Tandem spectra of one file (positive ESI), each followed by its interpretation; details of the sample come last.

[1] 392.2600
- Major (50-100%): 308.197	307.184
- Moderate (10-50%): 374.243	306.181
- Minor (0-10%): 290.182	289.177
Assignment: Not annotated. Retention time: 12.6 min.

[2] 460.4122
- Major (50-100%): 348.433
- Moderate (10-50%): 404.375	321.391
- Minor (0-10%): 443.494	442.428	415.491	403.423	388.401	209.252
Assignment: Not annotated. Retention time: 12.7 min.

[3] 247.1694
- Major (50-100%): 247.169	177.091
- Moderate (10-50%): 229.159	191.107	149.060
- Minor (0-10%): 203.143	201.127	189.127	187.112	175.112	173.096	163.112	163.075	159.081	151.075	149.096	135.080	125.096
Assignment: Ion formula C16H23O2+; adduct and structure open. Confidence 1.00. Retention time: 12.8 min.
Assigned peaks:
- 247.169: C16H23O2+ precursor
- 229.159: C16H21O+ (loss of H2O)
- 203.143: C14H19O+ (loss of C2H4O)
- 201.127: C14H17O+ (loss of C2H6O)
- 191.107: C12H15O2+ (loss of C4H8)
- 189.127: C13H17O+ (loss of C3H6O)
- 187.112: C13H15O+ (loss of C3H8O)
- 177.091: C11H13O2+ (loss of C5H10)
- 175.112: C12H15O+ (loss of C4H8O)
- 173.096: C12H13O+ (loss of C4H10O)
- 163.112: C11H15O+ (loss of C5H8O)
- 163.075: C10H11O2+ (loss of C6H12)
- 159.081: C11H11O+ (loss of C5H12O)
- 151.075: C9H11O2+ (loss of C7H12)
- 149.096: C10H13O+ (loss of C6H10O)
- 149.060: C9H9O2+ (loss of C7H14)
- 135.080: C9H11O+
- 125.096: C8H13O+

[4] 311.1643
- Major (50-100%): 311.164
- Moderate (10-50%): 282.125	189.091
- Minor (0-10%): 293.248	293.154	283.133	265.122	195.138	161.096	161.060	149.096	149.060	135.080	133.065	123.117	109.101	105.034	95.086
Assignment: Ion formula C20H23O3+; adduct and structure open. Confidence 1.00. Retention time: 12.8 min.
Assigned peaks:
- 311.164: C20H23O3+ precursor
- 293.154: C20H21O2+ (loss of H2O)
- 283.133: C18H19O3+ (loss of C2H4)
- 282.125: C18H18O3+•
- 265.122: C18H17O2+ (loss of C2H6O)
- 195.138: C12H19O2+
- 189.091: C12H13O2+
- 161.096: C11H13O+
- 161.060: C10H9O2+
- 149.096: C10H13O+
- 149.060: C9H9O2+
- 135.080: C9H11O+
- 133.065: C9H9O+
- 123.117: C9H15+
- 109.101: C8H13+
- 105.034: C7H5O+
- 95.086: C7H11+

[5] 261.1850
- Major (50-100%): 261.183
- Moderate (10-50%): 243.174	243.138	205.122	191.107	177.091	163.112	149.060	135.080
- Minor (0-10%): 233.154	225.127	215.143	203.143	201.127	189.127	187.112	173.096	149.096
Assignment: Ion formula C17H25O2+; adduct and structure open. Confidence 0.97. Retention time: 12.9 min.
Assigned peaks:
- 261.183: C17H25O2+ precursor
- 243.174: C17H23O+ (loss of H2O)
- 233.154: C15H21O2+ (loss of C2H4)
- 215.143: C15H19O+ (loss of C2H6O)
- 205.122: C13H17O2+ (loss of C4H8)
- 203.143: C14H19O+ (loss of C3H6O)
- 201.127: C14H17O+ (loss of C3H8O)
- 191.107: C12H15O2+ (loss of C5H10)
- 189.127: C13H17O+ (loss of C4H8O)
- 187.112: C13H15O+ (loss of C4H10O)
- 177.091: C11H13O2+ (loss of C6H12)
- 173.096: C12H13O+ (loss of C5H12O)
- 163.112: C11H15O+ (loss of C6H10O)
- 149.096: C10H13O+
- 149.060: C9H9O2+
- 135.080: C9H11O+

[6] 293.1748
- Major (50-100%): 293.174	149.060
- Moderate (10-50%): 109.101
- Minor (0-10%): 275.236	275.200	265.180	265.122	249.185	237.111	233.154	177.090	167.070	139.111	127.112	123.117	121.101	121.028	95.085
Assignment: Ion formula C17H25O4+; adduct and structure open. Confidence 1.00. Retention time: 12.9 min.
Assigned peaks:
- 293.174: C17H25O4+ precursor
- 265.180: C16H25O3+ (loss of CO)
- 233.154: C15H21O2+ (loss of C2H4O2)
- 149.060: C9H9O2+
- 123.117: C9H15+
- 121.028: C7H5O2+
- 109.101: C8H13+

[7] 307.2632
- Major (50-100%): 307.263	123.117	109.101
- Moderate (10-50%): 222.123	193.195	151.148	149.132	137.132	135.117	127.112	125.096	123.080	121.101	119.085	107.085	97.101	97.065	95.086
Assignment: Ion C20H35O2+, likely [M+H]+ of C20H34O2; structure open. Confidence 0.87. Retention time: 13.0 min.
Assigned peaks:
- 307.263: C20H35O2+ precursor
- 193.195: C14H25+
- 151.148: C11H19+
- 149.132: C11H17+
- 137.132: C10H17+
- 135.117: C10H15+
- 127.112: C8H15O+
- 125.096: C8H13O+
- 123.117: C9H15+
- 123.080: C8H11O+
- 121.101: C9H13+
- 119.085: C9H11+
- 109.101: C8H13+
- 107.085: C8H11+
- 97.101: C7H13+
- 97.065: C6H9O+
- 95.086: C7H11+

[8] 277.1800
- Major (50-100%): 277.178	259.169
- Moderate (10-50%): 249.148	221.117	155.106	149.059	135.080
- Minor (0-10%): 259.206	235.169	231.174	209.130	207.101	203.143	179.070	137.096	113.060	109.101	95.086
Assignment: Ion formula C17H25O3+; adduct and structure open. Confidence 0.98. Retention time: 13.0 min.
Assigned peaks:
- 277.178: C17H25O3+ precursor
- 259.169: C17H23O2+ (loss of H2O)
- 249.148: C15H21O3+ (loss of C2H4)
- 235.169: C15H23O2+ (loss of C2H2O)
- 231.174: C16H23O+ (loss of CH2O2)
- 221.117: C13H17O3+ (loss of C4H8)
- 207.101: C12H15O3+ (loss of C5H10)
- 203.143: C14H19O+ (loss of C3H6O2)
- 179.070: C10H11O3+ (loss of C7H14)
- 155.106: C9H15O2+
- 149.059: C9H9O2+
- 137.096: C9H13O+
- 135.080: C9H11O+
- 113.060: C6H9O2+
- 109.101: C8H13+
- 95.086: C7H11+

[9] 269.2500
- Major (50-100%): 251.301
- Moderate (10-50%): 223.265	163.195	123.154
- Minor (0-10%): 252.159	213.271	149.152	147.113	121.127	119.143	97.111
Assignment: No confident match or formula. Retention time: 13.5 min.

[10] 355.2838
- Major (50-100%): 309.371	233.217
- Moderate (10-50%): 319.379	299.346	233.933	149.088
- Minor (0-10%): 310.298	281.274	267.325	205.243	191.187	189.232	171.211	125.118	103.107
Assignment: Unassigned. Retention time: 13.5 min.

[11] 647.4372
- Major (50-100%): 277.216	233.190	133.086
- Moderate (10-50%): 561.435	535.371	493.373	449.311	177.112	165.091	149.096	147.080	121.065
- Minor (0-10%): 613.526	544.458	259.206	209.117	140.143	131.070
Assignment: Ion C34H63O11+, likely [M+H]+ of C34H62O11; structure open. Confidence 0.94. Retention time: 14.0 min.
Candidates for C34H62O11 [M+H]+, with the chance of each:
- Oxtoxynol-10, CC(C)(C)CC(C)(C)c1ccc(OCCOCCOCCOCCOCCOCCOCCOCCOCCOCCO)cc1: 0.45
- CCCCCCCCc1ccc(OCCOCCOCCOCCOCCOCCOCCOCCOCCOCCO)cc1: 0.10
- CC(C)(C)CC(C)(C)c1ccccc1OCCOCCOCCOCCOCCOCCOCCOCCOCCOCCO: 0.04
- not listed: 0.41
Assigned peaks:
- 561.435: C31H61O8+ (loss of C3H2O3)
- 493.373: C26H53O8+
- 449.311: C23H45O8+
- 277.216: C18H29O2+
- 259.206: C18H27O+
- 233.190: C16H25O+
- 209.117: C12H17O3+
- 177.112: C8H17O4+
- 165.091: C10H13O2+
- 149.096: C10H13O+
- 147.080: C10H11O+
- 133.086: C6H13O3+
- 131.070: C6H11O3+
- 121.065: C8H9O+

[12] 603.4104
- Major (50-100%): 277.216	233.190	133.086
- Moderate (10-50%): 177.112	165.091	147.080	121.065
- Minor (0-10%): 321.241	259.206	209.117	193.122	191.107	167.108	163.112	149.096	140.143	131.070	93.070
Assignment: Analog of Nonoxynol-9 (CCCCCCCCCc1ccc(OCCOCCOCCOCCOCCOCCOCCOCCOCCO)cc1); mass difference -14.0157, -CH2. 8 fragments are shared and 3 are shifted. Likely C32H58O10, observed as [M+H]+. Probably one CH2 fewer (demethylated form or lower homolog); the site is not known. The scaffold is a hypothesis. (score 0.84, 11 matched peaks). Retention time: 14.2 min.
Assigned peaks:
- 321.241: C20H33O3+
- 277.216: C18H29O2+
- 233.190: C16H25O+
- 209.117: C12H17O3+
- 177.112: C8H17O4+
- 165.091: C10H13O2+
- 147.080: C10H11O+
- 133.086: C6H13O3+
- 121.065: C8H9O+

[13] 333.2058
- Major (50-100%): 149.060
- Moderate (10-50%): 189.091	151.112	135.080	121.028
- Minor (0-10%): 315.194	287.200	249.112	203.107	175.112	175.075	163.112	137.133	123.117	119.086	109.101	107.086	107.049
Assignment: Ion formula C20H29O4+; adduct and structure open. Confidence 0.99. Retention time: 14.3 min.
Assigned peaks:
- 249.112: C14H17O4+ (loss of C6H12)
- 203.107: C13H15O2+
- 189.091: C12H13O2+
- 163.112: C11H15O+
- 151.112: C10H15O+
- 149.060: C9H9O2+
- 135.080: C9H11O+
- 123.117: C9H15+
- 121.028: C7H5O2+
- 109.101: C8H13+

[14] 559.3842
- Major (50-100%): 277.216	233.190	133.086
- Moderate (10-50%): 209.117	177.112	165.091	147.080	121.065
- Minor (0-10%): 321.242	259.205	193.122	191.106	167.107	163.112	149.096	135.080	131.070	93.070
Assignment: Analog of Nonoxynol-9 (CCCCCCCCCc1ccc(OCCOCCOCCOCCOCCOCCOCCOCCOCCO)cc1); mass difference -58.0419, -C3H6O. (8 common, 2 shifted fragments) So [M+H]+ of C30H54O9. The formula is firmer than the structure. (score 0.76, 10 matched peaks). Retention time: 14.4 min.
Assigned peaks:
- 277.216: C18H29O2+
- 233.190: C16H25O+
- 209.117: C12H17O3+
- 177.112: C8H17O4+
- 165.091: C10H13O2+
- 147.080: C10H11O+
- 133.086: C6H13O3+
- 121.065: C8H9O+

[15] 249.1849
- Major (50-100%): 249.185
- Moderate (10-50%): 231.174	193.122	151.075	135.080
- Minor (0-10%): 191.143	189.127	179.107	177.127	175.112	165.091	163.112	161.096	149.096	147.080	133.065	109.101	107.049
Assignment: Ion formula C16H25O2+; adduct and structure open. Confidence 1.00. Retention time: 14.8 min.
Assigned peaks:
- 249.185: C16H25O2+ precursor
- 231.174: C16H23O+ (loss of H2O)
- 193.122: C12H17O2+ (loss of C4H8)
- 191.143: C13H19O+ (loss of C3H6O)
- 189.127: C13H17O+ (loss of C3H8O)
- 179.107: C11H15O2+ (loss of C5H10)
- 177.127: C12H17O+ (loss of C4H8O)
- 175.112: C12H15O+ (loss of C4H10O)
- 165.091: C10H13O2+ (loss of C6H12)
- 163.112: C11H15O+ (loss of C5H10O)
- 161.096: C11H13O+ (loss of C5H12O)
- 151.075: C9H11O2+ (loss of C7H14)
- 149.096: C10H13O+
- 147.080: C10H11O+
- 135.080: C9H11O+
- 133.065: C9H9O+
- 109.101: C8H13+
- 107.049: C7H7O+

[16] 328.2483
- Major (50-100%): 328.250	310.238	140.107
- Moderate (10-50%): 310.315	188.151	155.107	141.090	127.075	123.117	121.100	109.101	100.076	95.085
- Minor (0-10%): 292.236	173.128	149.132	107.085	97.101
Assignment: Best ion formula, uncertain: C18H34NO4+. Confidence 0.64. Retention time: 14.9 min.
Assigned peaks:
- 328.250: C18H34NO4+ precursor
- 310.238: C18H32NO3+ (loss of H2O)
- 155.107: C9H15O2+
- 149.132: C11H17+
- 141.090: C8H13O2+
- 140.107: C8H14NO+
- 127.075: C7H11O2+
- 123.117: C9H15+
- 121.100: C9H13+
- 109.101: C8H13+
- 107.085: C8H11+
- 100.076: C5H10NO+
- 97.101: C7H13+
- 95.085: C7H11+

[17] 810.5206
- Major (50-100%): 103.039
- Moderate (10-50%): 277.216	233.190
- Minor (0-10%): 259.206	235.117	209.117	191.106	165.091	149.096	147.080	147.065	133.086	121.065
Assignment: Ion C40H76NO15+, likely [M+NH4]+ of C40H72O15; structure open. Likely class: Benzene and substituted derivatives. Confidence 0.98. Retention time: 14.9 min.
Candidates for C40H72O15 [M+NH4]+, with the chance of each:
- CCCCCCCCc1ccc(OCCOCCOCCOCCOCCOCCOCCOCCOCCOCCOCCOCCOCC(=O)O)cc1: 0.25
- CC(C)(C)CC(C)(C)c1ccc(OCCOCCOCCOCCOCCOCCOCCOCCOCCOCCOCCOCCOCC(=O)O)cc1 (in silico): 0.13
- not listed: 0.62
Assigned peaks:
- 277.216: C18H29O2+
- 233.190: C16H25O+
- 165.091: C10H13O2+
- 147.080: C10H11O+
- 147.065: C6H11O4+
- 133.086: C6H13O3+
- 121.065: C8H9O+
- 103.039: C4H7O3+

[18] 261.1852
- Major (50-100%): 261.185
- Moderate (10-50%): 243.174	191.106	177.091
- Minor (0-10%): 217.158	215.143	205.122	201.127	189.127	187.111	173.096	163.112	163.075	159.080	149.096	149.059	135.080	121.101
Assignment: Ion C17H25O2+, likely [M+H]+ of C17H24O2; structure open. Confidence 0.85. Retention time: 14.9 min.
Assigned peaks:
- 261.185: C17H25O2+ precursor
- 243.174: C17H23O+ (loss of H2O)
- 217.158: C15H21O+ (loss of C2H4O)
- 215.143: C15H19O+ (loss of C2H6O)
- 205.122: C13H17O2+ (loss of C4H8)
- 201.127: C14H17O+ (loss of C3H8O)
- 191.106: C12H15O2+ (loss of C5H10)
- 189.127: C13H17O+ (loss of C4H8O)
- 187.111: C13H15O+ (loss of C4H10O)
- 177.091: C11H13O2+ (loss of C6H12)
- 173.096: C12H13O+ (loss of C5H12O)
- 163.112: C11H15O+ (loss of C6H10O)
- 163.075: C10H11O2+ (loss of C7H14)
- 159.080: C11H11O+
- 149.096: C10H13O+
- 149.059: C9H9O2+
- 135.080: C9H11O+
- 121.101: C9H13+

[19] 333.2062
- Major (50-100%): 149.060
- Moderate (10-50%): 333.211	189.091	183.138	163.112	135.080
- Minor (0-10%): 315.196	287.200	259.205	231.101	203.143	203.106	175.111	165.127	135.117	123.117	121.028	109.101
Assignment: Ion formula C20H29O4+; adduct and structure open. Confidence 0.99. Retention time: 15.3 min.
Assigned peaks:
- 189.091: C12H13O2+
- 183.138: C11H19O2+
- 163.112: C11H15O+
- 149.060: C9H9O2+
- 135.080: C9H11O+
- 121.028: C7H5O2+

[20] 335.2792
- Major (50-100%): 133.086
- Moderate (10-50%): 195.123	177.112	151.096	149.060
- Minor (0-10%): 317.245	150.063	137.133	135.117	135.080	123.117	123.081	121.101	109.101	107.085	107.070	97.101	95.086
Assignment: Ion C18H39O5+, likely [M+H]+ of C18H38O5; structure open. Confidence 0.96. Retention time: 15.4 min.
Candidates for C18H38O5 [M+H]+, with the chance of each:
- 2-[2-[2-(2-decoxyethoxy)ethoxy]ethoxy]ethanol, CCCCCCCCCCOCCOCCOCCOCCO: 0.43
- not listed: 0.57
Assigned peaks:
- 195.123: C8H19O5+
- 151.096: C6H15O4+
- 135.080: C9H11O+
- 123.117: C9H15+
- 123.081: C8H11O+
- 121.101: C9H13+
- 109.101: C8H13+
- 107.070: C4H11O3+
- 95.086: C7H11+

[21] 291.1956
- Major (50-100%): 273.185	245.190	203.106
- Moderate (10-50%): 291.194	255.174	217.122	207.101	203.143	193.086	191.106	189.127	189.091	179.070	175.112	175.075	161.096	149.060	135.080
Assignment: Ion formula C18H27O3+; adduct and structure open. Confidence 1.00. Retention time: 15.4 min.
Assigned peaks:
- 291.194: C18H27O3+ precursor
- 273.185: C18H25O2+ (loss of H2O)
- 255.174: C18H23O+ (loss of 2 H2O)
- 245.190: C17H25O+ (loss of CH2O2)
- 217.122: C14H17O2+ (loss of C4H10O)
- 207.101: C12H15O3+ (loss of C6H12)
- 203.143: C14H19O+ (loss of C4H8O2)
- 203.106: C13H15O2+ (loss of C5H12O)
- 193.086: C11H13O3+ (loss of C7H14)
- 191.106: C12H15O2+
- 189.127: C13H17O+
- 189.091: C12H13O2+
- 179.070: C10H11O3+
- 175.112: C12H15O+
- 175.075: C11H11O2+
- 161.096: C11H13O+
- 149.060: C9H9O2+
- 135.080: C9H11O+

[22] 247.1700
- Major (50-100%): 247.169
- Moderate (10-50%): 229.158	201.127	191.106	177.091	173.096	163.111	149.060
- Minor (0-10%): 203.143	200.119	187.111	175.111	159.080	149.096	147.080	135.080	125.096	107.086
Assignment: Ion C16H23O2+, likely [M+H]+ of C16H22O2; structure open. Confidence 0.94. Retention time: 15.5 min.
Assigned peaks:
- 247.169: C16H23O2+ precursor
- 229.158: C16H21O+ (loss of H2O)
- 203.143: C14H19O+ (loss of C2H4O)
- 201.127: C14H17O+ (loss of C2H6O)
- 200.119: C14H16O+•
- 191.106: C12H15O2+ (loss of C4H8)
- 187.111: C13H15O+ (loss of C3H8O)
- 177.091: C11H13O2+ (loss of C5H10)
- 175.111: C12H15O+ (loss of C4H8O)
- 173.096: C12H13O+ (loss of C4H10O)
- 163.111: C11H15O+ (loss of C5H8O)
- 159.080: C11H11O+ (loss of C5H12O)
- 149.096: C10H13O+ (loss of C6H10O)
- 149.060: C9H9O2+ (loss of C7H14)
- 147.080: C10H11O+
- 135.080: C9H11O+
- 125.096: C8H13O+
- 107.086: C8H11+

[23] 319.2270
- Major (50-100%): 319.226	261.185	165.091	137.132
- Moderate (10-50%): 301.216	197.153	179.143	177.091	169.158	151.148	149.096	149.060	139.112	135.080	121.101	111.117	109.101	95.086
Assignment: Ion formula C20H31O3+; adduct and structure open. Confidence 0.99. Retention time: 15.5 min.
Assigned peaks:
- 319.226: C20H31O3+ precursor
- 301.216: C20H29O2+ (loss of H2O)
- 261.185: C17H25O2+ (loss of C3H6O)
- 197.153: C12H21O2+
- 179.143: C12H19O+
- 177.091: C11H13O2+
- 169.158: C11H21O+
- 165.091: C10H13O2+
- 151.148: C11H19+
- 149.096: C10H13O+
- 149.060: C9H9O2+
- 139.112: C9H15O+
- 137.132: C10H17+
- 135.080: C9H11O+
- 121.101: C9H13+
- 111.117: C8H15+
- 109.101: C8H13+
- 95.086: C7H11+

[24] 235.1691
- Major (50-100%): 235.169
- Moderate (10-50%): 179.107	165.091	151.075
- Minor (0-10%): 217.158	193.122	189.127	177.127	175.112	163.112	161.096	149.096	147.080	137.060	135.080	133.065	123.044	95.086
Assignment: Ion C15H23O2+, likely [M+H]+ of C15H22O2; structure open. Confidence 0.98. Retention time: 15.6 min.
Assigned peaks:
- 235.169: C15H23O2+ precursor
- 217.158: C15H21O+ (loss of H2O)
- 193.122: C12H17O2+ (loss of C3H6)
- 189.127: C13H17O+ (loss of C2H6O)
- 179.107: C11H15O2+ (loss of C4H8)
- 177.127: C12H17O+ (loss of C3H6O)
- 175.112: C12H15O+ (loss of C3H8O)
- 165.091: C10H13O2+ (loss of C5H10)
- 163.112: C11H15O+ (loss of C4H8O)
- 161.096: C11H13O+ (loss of C4H10O)
- 151.075: C9H11O2+ (loss of C6H12)
- 149.096: C10H13O+ (loss of C5H10O)
- 147.080: C10H11O+ (loss of C5H12O)
- 137.060: C8H9O2+ (loss of C7H14)
- 135.080: C9H11O+
- 133.065: C9H9O+
- 123.044: C7H7O2+
- 95.086: C7H11+

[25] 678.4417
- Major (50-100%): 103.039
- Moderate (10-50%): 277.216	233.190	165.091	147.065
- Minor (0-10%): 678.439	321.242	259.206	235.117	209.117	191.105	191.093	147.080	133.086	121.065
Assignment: Ion C34H64NO12+, likely [M+NH4]+ of C34H60O12; structure open. Confidence 0.99. Retention time: 15.7 min.
Candidates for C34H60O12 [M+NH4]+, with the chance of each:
- CC(C)(C)CC(C)(C)c1ccc(OCCOCCOCCOCCOCCOCCOCCOCCOCCOCC(=O)O)cc1 (in silico): 0.14
- CCCCCCCCc1ccc(OCCOCCOCCOCCOCCOCCOCCOCCOCCOCC(=O)O)cc1: 0.14
- not listed: 0.72
Assigned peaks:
- 678.439: C34H64NO12+ precursor
- 277.216: C18H29O2+
- 235.117: C10H19O6+
- 233.190: C16H25O+
- 165.091: C10H13O2+
- 147.080: C10H11O+
- 147.065: C6H11O4+
- 133.086: C6H13O3+
- 121.065: C8H9O+
- 103.039: C4H7O3+

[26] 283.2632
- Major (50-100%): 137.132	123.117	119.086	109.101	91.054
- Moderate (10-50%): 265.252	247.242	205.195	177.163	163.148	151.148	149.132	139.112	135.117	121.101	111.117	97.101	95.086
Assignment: Ion formula C18H35O2+; adduct and structure open. Confidence 0.99. Retention time: 15.7 min.
Assigned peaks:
- 265.252: C18H33O+ (loss of H2O)
- 247.242: C18H31+ (loss of 2 H2O)
- 205.195: C15H25+ (loss of C3H10O2)
- 151.148: C11H19+
- 149.132: C11H17+
- 139.112: C9H15O+
- 137.132: C10H17+
- 135.117: C10H15+
- 123.117: C9H15+
- 121.101: C9H13+
- 119.086: C9H11+
- 111.117: C8H15+
- 109.101: C8H13+
- 97.101: C7H13+
- 95.086: C7H11+
- 91.054: C7H7+

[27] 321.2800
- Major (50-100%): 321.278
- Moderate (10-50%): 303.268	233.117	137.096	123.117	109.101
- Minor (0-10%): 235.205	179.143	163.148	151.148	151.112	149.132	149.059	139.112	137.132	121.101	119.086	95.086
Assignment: Ion C21H37O2+, likely [M+H]+ of C21H36O2; structure open. Confidence 0.76. Retention time: 16.0 min.
Assigned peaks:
- 321.278: C21H37O2+ precursor
- 303.268: C21H35O+ (loss of H2O)
- 235.205: C16H27O+ (loss of C5H10O)
- 179.143: C12H19O+
- 163.148: C12H19+
- 151.148: C11H19+
- 151.112: C10H15O+
- 149.132: C11H17+
- 139.112: C9H15O+
- 137.132: C10H17+
- 137.096: C9H13O+
- 123.117: C9H15+
- 121.101: C9H13+
- 119.086: C9H11+
- 109.101: C8H13+
- 95.086: C7H11+

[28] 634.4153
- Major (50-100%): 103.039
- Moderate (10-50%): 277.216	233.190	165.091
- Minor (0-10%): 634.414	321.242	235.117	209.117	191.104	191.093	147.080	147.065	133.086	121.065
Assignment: Ion C32H60NO11+, likely [M+NH4]+ of C32H56O11; structure open. Confidence 0.92. Retention time: 16.0 min.
Candidates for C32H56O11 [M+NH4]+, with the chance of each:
- CC(C)(C)CC(C)(C)c1ccc(OCCOCCOCCOCCOCCOCCOCCOCCOCC(=O)O)cc1 (in silico): 0.16
- CCCCCCCCc1ccc(OCCOCCOCCOCCOCCOCCOCCOCCOCC(=O)O)cc1: 0.07
- CCCCCCCCc1ccccc1OCCOCCOCCOCCOCCOCCOCCOCCOCC(=O)O: 0.04
- not listed: 0.73
Assigned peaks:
- 634.414: C32H60NO11+ precursor
- 277.216: C18H29O2+
- 235.117: C10H19O6+
- 233.190: C16H25O+
- 209.117: C12H17O3+
- 165.091: C10H13O2+
- 147.080: C10H11O+
- 147.065: C6H11O4+
- 133.086: C6H13O3+
- 121.065: C8H9O+
- 103.039: C4H7O3+

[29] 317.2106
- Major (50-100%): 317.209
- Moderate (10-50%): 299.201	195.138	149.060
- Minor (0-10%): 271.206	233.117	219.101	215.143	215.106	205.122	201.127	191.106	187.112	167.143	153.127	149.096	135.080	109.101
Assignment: Ion formula C20H29O3+; adduct and structure open. Confidence 0.99. Retention time: 16.3 min.
Assigned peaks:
- 317.209: C20H29O3+ precursor
- 299.201: C20H27O2+ (loss of H2O)
- 271.206: C19H27O+ (loss of CH2O2)
- 233.117: C14H17O3+ (loss of C6H12)
- 219.101: C13H15O3+ (loss of C7H14)
- 215.143: C15H19O+
- 215.106: C14H15O2+
- 205.122: C13H17O2+
- 201.127: C14H17O+
- 195.138: C12H19O2+
- 191.106: C12H15O2+
- 187.112: C13H15O+
- 167.143: C11H19O+
- 153.127: C10H17O+
- 149.096: C10H13O+
- 149.060: C9H9O2+
- 135.080: C9H11O+
- 109.101: C8H13+

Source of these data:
Organism: Homo sapiens
MS platform: LTQ Orbitrap Velos
Study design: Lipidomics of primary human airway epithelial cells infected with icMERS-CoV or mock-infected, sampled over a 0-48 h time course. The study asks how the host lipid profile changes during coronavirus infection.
Time: 24 h
Treatment: icMERS-CoV infection
Material: primary human airway epithelial cells
Method: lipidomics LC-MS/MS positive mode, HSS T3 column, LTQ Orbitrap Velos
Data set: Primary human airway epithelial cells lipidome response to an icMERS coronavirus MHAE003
